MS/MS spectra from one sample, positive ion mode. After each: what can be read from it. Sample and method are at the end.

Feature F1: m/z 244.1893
++++ [> 50 %]:
198.184 [C12H24NO+ loss of CH2O2]
+++ [15–50 %]:
130.121 [C7H16NO+ loss of C6H10O2] / 180.174 [C12H22N+ loss of CH2O2 + H2O]
++ [4–15 %]:
85.085 / 86.096 [C5H12N+ loss of C8H14O3] / 95.085 [C7H11+ loss of C6H15NO3] / 108.080 [C7H10N+ loss of C6H16O3] / 131.123 / 142.120 / 170.185 / 171.036 / 178.158 [C12H20N+ loss of CH6O3] / 199.187
Ion C13H26NO3+, likely [M+H]+ of C13H25NO3; structure open. Class: Carboxylic acids and derivatives. Observed at 211 s.

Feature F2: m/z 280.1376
++++ [> 50 %]:
216.121 [C10H18NO4+ loss of CH2O2 + H2O]
+++ [15–50 %]:
198.110 [C10H16NO3+ loss of CH6O4] / 244.116 [C11H18NO5+ loss of 2 H2O] / 262.127 [C11H20NO6+ loss of H2O]
++ [4–15 %]:
84.080 [C5H10N+ loss of C6H12O7] / 85.027 [C4H5O2+ loss of C7H17NO5] / 86.095 [C5H12N+ loss of C6H10O7] / 87.030 / 97.027 / 102.091 [C5H12NO+ loss of C6H10O6] / 114.089 / 126.092 [C7H12NO+ loss of C4H10O6] / 130.084 / 142.086 [C7H12NO2+ loss of C4H10O5] / 143.057 / 150.088 / 154.084 / 156.099 / 161.066 / 196.095 / 199.112 / 217.124 / 221.017 / 234.134 [C10H20NO5+ loss of CH2O2] / 245.125 / 263.131
+ [≤ 4 %]:
126.055 / 202.068
Ion C11H22NO7+, likely [M+H]+ of C11H21NO7; structure open. Class: Carboxylic acids and derivatives. Observed at 18 s.
Candidates for C11H21NO7 [M+H]+, with the chance of each: 0.22 CC(C)C(NCC(=O)C(O)C(O)C(O)CO)C(=O)O; 0.20 N-(1-Deoxy-1-fructosyl)valine, CC(C)C(NCC1(O)OC(CO)C(O)C1O)C(=O)O; 0.19 N-(1-deoxy-fructopyranos-1-yl)-valine betaine, CC(C)C(NCC1(O)OCC(O)C(O)C1O)C(=O)O; 0.08 CC(C)C(NC(C=O)C(O)C(O)C(O)CO)C(=O)O; 0.31 something else

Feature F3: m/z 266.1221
++++ [> 50 %]:
98.059 [C5H8NO+ loss of C5H12O6] / 230.100 [C10H16NO5+ loss of 2 H2O] / 248.111 [C10H18NO6+ loss of H2O]
+++ [15–50 %]:
87.042 / 97.027 [C5H5O2+ loss of C5H15NO5] / 116.069 [C5H10NO2+ loss of C5H10O5] / 128.069 / 164.069 [C9H10NO2+ loss of CH10O5] / 182.079 / 194.078
++ [4–15 %]:
86.058 / 99.061 / 100.074 / 109.025 / 112.073 / 122.058 / 124.074 / 126.054 [C6H8NO2+ loss of C4H12O5] / 128.985 / 132.073 / 136.060 [C4H10NO4+ loss of C6H10O3] / 136.076 [C8H10NO+ loss of C2H10O6] / 137.043 [C4H9O5+ loss of C6H11NO2] / 140.068 / 170.081 [C8H12NO3+ loss of C2H8O4] / 184.094 / 212.091 [C10H14NO4+ loss of 3 H2O] / 249.114
Tentative composition C10H20NO7+. Observed at 17 s.

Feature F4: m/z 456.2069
++++ [> 50 %]:
230.138 [C11H20NO4+] / 258.132 [C12H20NO5+ loss of C6H14O7] / 276.143 [C12H22NO6+ loss of C6H12O6]
+++ [15–50 %]:
210.111 [C11H16NO3+] / 277.147
++ [4–15 %]:
86.096 [C5H12N+] / 88.039 [C3H6NO2+] / 97.027 [C5H5O2+] / 127.038 [C6H7O3+] / 132.101 [C6H14NO2+] / 143.057 / 144.100 / 145.048 [C6H9O4+] / 161.066 / 164.108 [C10H14NO+] / 168.103 [C9H14NO2+] / 211.115 / 212.128 [C11H18NO3+] / 231.139 / 248.148 [C11H22NO5+] / 259.138 / 420.182 / 438.199 [C18H32NO11+ loss of H2O]
+ [≤ 4 %]:
85.026 / 213.135 / 220.080 / 249.154 / 392.198
Ion C18H34NO12+, likely [M+H]+ of C18H33NO12; structure open. Observed at 26 s.
Candidates for C18H33NO12 [M+H]+, with the chance of each: 0.23 CC(C)CC(NCC1(O)OCC(O)C(OC2OC(CO)C(O)C(O)C2O)C1O)C(=O)O; 0.13 CC(C)CC(NCC1(O)OC(CO)C(OC2OC(CO)C(O)C(O)C2O)C1O)C(=O)O; 0.64 something else

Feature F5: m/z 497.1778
++++ [> 50 %]:
497.178 [C25H30NaO9+ (precursor)]
+++ [15–50 %]:
233.077 [C11H14NaO4+] / 381.094 [C19H18NaO7+ loss of C6H12O2]
++ [4–15 %]:
382.097
+ [≤ 4 %]:
157.079 / 234.082 / 375.137 / 383.096
Ion C25H30NaO9+, likely [M+Na]+ of C25H30O9; structure open. Class: Benzene and substituted derivatives. Observed at 333 s.

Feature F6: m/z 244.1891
++++ [> 50 %]:
198.184 [C12H24NO+ loss of CH2O2]
+++ [15–50 %]:
142.122 [C8H16NO+ loss of C5H10O2] / 156.137 [C9H18NO+ loss of C4H8O2] / 180.172 / 199.186
++ [4–15 %]:
84.078 / 86.060 [C4H8NO+ loss of C9H18O2] / 95.084 / 114.125 / 124.111 [C8H14N+ loss of C5H12O3]
+ [≤ 4 %]:
143.123
Ion C13H26NO3+, likely [M+H]+ of C13H25NO3; structure open. Observed at 217 s.

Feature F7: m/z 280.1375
++++ [> 50 %]:
216.121 [C10H18NO4+ loss of CH2O2 + H2O]
+++ [15–50 %]:
143.056 / 161.067 / 198.111 [C10H16NO3+ loss of CH6O4] / 244.116 [C11H18NO5+ loss of 2 H2O] / 262.127 [C11H20NO6+ loss of H2O]
++ [4–15 %]:
72.080 [C4H10N+] / 84.079 [C5H10N+ loss of C6H12O7] / 87.030 / 97.028 [C5H5O2+ loss of C6H17NO5] / 98.057 / 102.090 [C5H12NO+ loss of C6H10O6] / 104.105 / 112.038 [C5H6NO2+ loss of C6H16O5] / 112.076 [C6H10NO+ loss of C5H12O6] / 114.089 / 116.961 / 126.091 [C7H12NO+ loss of C4H10O6] / 127.036 / 130.083 / 150.090 [C9H12NO+ loss of C2H10O6] / 152.105 / 154.085 [C8H12NO2+ loss of C3H10O5] / 180.102 [C10H14NO2+ loss of CH8O5] / 196.095 / 217.123 / 221.017 / 245.120
Ion C11H22NO7+, likely [M+H]+ of C11H21NO7; structure open. Class: Carboxylic acids and derivatives. Observed at 19 s.
Candidates for C11H21NO7 [M+H]+, with the chance of each: 0.22 CC(C)C(NCC(=O)C(O)C(O)C(O)CO)C(=O)O; 0.20 N-(1-Deoxy-1-fructosyl)valine, CC(C)C(NCC1(O)OC(CO)C(O)C1O)C(=O)O; 0.19 N-(1-deoxy-fructopyranos-1-yl)-valine betaine, CC(C)C(NCC1(O)OCC(O)C(O)C1O)C(=O)O; 0.08 CC(C)C(NC(C=O)C(O)C(O)C(O)CO)C(=O)O; 0.31 something else

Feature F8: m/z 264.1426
++++ [> 50 %]:
200.126 [C10H18NO3+ loss of CH2O2 + H2O]
+++ [15–50 %]:
87.029 / 131.056 / 182.116 / 228.123 [C11H18NO4+ loss of 2 H2O]
++ [4–15 %]:
84.045 [C4H6NO+ loss of C7H16O5] / 86.096 [C5H12N+ loss of C6H10O6] / 99.043 [C5H7O2+ loss of C6H15NO4] / 120.077 / 128.104 / 132.100 / 154.049 / 201.130 / 218.136 / 246.132 [C11H20NO5+ loss of H2O]
Ion C11H22NO6+, likely [M+H]+ of C11H21NO6; structure open. Class: Carboxylic acids and derivatives. Observed at 27 s.
Candidates for C11H21NO6 [M+H]+, with the chance of each: 0.19 CC(C)CC(NCC(=O)C(O)C(O)CO)C(=O)O; 0.16 CC(C)CC(NCC1(O)OCC(O)C1O)C(=O)O (in silico); 0.65 something else

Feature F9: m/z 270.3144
++++ [> 50 %]:
270.314 [C18H40N+ (precursor)]
+++ [15–50 %]:
186.220 [C12H28N+ loss of C6H12]
++ [4–15 %]:
184.204 / 187.223
+ [≤ 4 %]:
85.100 / 100.110 / 102.126
Composition C18H40N+; not identified further. Class: Organonitrogen compounds. Observed at 360 s.

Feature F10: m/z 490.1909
++++ [> 50 %]:
292.117 [C15H18NO5+ loss of C6H14O7] / 310.126
+++ [15–50 %]:
166.084 / 264.122 [C14H18NO4+] / 311.130
++ [4–15 %]:
120.078 / 127.037 / 132.078 / 143.056 / 145.049 [C6H9O4+] / 167.088 / 178.084 / 202.089 [C12H12NO2+] / 210.049 / 244.099 [C14H14NO3+] / 245.098 [C18H13O+] / 246.114 [C14H16NO3+] / 265.126 / 274.102 / 282.128 / 293.122 / 472.182 [C21H30NO11+ loss of H2O]
+ [≤ 4 %]:
144.080 / 172.054 / 294.125 / 473.187
Ion C21H32NO12+, likely [M+H]+ of C21H31NO12; structure open. Class: Carboxylic acids and derivatives. Observed at 31 s.
Candidates for C21H31NO12 [M+H]+, with the chance of each: 0.24 O=C(O)C(Cc1ccccc1)NCC1(O)OCC(O)C(OC2OC(CO)C(O)C(O)C2O)C1O; 0.06 O=C(O)C(Cc1ccccc1)NCC1(O)OC(CO)C(OC2OC(CO)C(O)C(O)C2O)C1O (in silico); 0.70 something else

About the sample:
Species: Homo sapiens
Instrument: maXis
Method: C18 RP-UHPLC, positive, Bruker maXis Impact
Clinical group: pregnant
Material: vaginal swab
Treatment: before probiotic supplement
Study: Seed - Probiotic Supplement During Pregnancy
